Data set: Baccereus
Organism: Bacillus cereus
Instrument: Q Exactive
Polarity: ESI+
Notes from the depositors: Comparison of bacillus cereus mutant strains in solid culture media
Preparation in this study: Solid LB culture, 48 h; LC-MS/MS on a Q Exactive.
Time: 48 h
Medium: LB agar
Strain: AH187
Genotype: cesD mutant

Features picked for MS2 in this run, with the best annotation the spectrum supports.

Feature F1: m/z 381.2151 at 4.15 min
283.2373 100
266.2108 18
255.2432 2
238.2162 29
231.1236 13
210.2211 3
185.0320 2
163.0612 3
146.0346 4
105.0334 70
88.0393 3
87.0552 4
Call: No annotation.

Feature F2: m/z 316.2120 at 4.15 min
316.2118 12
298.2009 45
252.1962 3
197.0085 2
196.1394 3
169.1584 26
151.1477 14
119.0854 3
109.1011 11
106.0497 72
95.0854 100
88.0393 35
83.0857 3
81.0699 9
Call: Assigned ions: 298.2009 C16H28NO4+, 169.1584 C11H21O+, 109.1011 C8H13+, 106.0497 C3H8NO3+, 95.0854 C7H11+, 88.0393 C3H6NO2+. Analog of Ser-C11:0 (CCCCCCCCCCC(=O)NC(CO)C(=O)O); mass difference +42.0106, +C2H2O. 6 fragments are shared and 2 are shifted. So [M+H]+ of C16H29NO5. The scaffold is a hypothesis.

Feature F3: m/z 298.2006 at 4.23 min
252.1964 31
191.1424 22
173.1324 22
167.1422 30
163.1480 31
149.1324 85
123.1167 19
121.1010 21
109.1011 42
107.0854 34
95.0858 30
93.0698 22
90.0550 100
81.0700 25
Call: Main product ions: 149.1324 C11H17+, 109.1011 C8H13+, 90.0550 C3H8NO2+. The ion is C16H28NO4+. Class: Carboxylic acids and derivatives. (p = 0.99)
